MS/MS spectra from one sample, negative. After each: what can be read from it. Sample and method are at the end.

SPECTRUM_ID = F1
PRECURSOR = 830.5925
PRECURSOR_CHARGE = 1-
279.2326 <10000> (C18H31O2-), 281.2475 <735> (C18H33O2-), 283.2633 <2969> (C18H35O2-), 301.2080 <619>, 301.2445 <581>
415.3409 <307>, 440.2330 <312>, 508.3424 <416>, 754.0883 <300>, 770.5706 <2637> (C43H81NO8P- (C2H4O2 lost))
$$$$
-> Lipid: PC 18:0_18:2 (C44H84NO8P, [M+HCOO]-). RT = 1014 s Energy setting: 25.

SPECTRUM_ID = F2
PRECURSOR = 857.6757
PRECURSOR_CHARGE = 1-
91.9211 <390>, 141.1001 <391>, 168.0423 <692> (C4H11NO4P-), 186.1350 <436>, 301.2243 <1914>
396.3296 <425>, 797.6539 <10000> (C46H90N2O6P- (C2H4O2 lost))
$$$$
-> Lipid: SM 42:2;O2 (C47H93N2O6P, [M+HCOO]-). RT = 1015 s Energy setting: 25.

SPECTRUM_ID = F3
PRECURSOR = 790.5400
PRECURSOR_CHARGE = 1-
87.0063 <1273>, 110.9449 <1412>, 227.9827 <1827> (C8H5O6P-•), 228.0030 <2198>, 255.2337 <1554> (C16H31O2-)
283.2631 <5186> (C18H35O2-), 298.0041 <1324>, 301.2282 <2729>, 327.2326 <10000> (C22H31O2-), 415.8206 <1487>
480.3058 <2407>, 532.0479 <1477>, 790.5341 <5522> (C45H77NO8P- precursor)
$$$$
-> Ion C45H77NO8P-, likely [M-H]- of C45H78NO8P; structure open. (p = 0.95). RT = 1017 s Energy setting: 25.

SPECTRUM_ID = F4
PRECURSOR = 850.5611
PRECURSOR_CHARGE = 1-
79.9794 <330>, 173.1440 <318>, 230.1105 <322>, 255.2331 <3792> (C16H31O2-), 279.2319 <370>
283.2431 <1647> (C21H31-), 287.8892 <365>, 301.2313 <715>, 322.7928 <321>, 327.1911 <447>
327.2331 <5864> (C22H31O2-), 480.3088 <988> (C23H47NO7P-), 551.4855 <397>, 790.5397 <10000> (C45H77NO8P- (C2H4O2 lost))
$$$$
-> Head-group and chain ions give phosphatidylcholine: PC 16:0_22:6, C46H80NO8P, [M+HCOO]-. Double-bond positions are not determined. RT = 1014 s Energy setting: 25.

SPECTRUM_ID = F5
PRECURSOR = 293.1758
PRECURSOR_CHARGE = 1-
192.1151 <343>, 193.1594 <3567> (C13H21O-), 220.1465 <1996> (C14H20O2-•), 221.1543 <6675> (C14H21O2- (C3H4O2 lost)), 236.1050 <10000> (C13H16O4-•)
249.1857 <1799> (C16H25O2- (CO2 lost)), 293.1768 <5601> (C17H25O4- precursor)
$$$$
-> Precursor ion composition C17H25O4-; no structure assigned. RT = 1015 s Energy setting: 25.

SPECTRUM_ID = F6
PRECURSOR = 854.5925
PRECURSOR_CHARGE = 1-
283.2636 <3191> (C18H35O2-), 301.2172 <3218> (C20H29O2-), 303.2329 <10000> (C20H31O2-), 311.3495 <1026>, 446.5105 <995>
457.8506 <930>, 508.3451 <1307>, 794.5734 <5649>
$$$$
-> phosphatidylcholine; PC 18:0_20:4; C46H84NO8P; [M+HCOO]-. RT = 1014 s Energy setting: 25.

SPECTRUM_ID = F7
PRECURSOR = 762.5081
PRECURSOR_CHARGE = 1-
190.1316 <953>, 236.1579 <780>, 255.2330 <7354> (C16H31O2-), 283.2439 <3330>, 290.6873 <912>
301.2014 <1366> (C16H29O5-), 301.2400 <1964> (C20H31NO-•), 327.2325 <10000> (C22H31O2-), 452.2762 <1621>, 456.0747 <999>
762.5085 <4578> (C43H73NO8P- precursor)
$$$$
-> Ion C43H73NO8P-, likely [M-H]- of C43H74NO8P; structure open. Likely class: Glycerophospholipids. (p = 0.98). RT = 1021 s Energy setting: 25.

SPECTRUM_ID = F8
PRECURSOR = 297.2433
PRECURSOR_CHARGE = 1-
253.2163 <423> (C16H29O2- (C2H4O lost)), 279.2320 <301> (C18H31O2- (H2O lost)), 297.2430 <10000> (C18H33O3- precursor)
$$$$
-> Composition C18H33O3-; not identified further. (p = 0.99). RT = 1020 s Energy setting: 25.

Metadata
Mass spectrometer: Thermo Q Exactive Plus Orbitrap
Run details: run type: pooled QC; method: negative mode, reversed phase C18; chromatography: Reversed phase; ACQUITY UPLC CSH C18 (100 x 2.1mm,1.7um); material: Liver
Title: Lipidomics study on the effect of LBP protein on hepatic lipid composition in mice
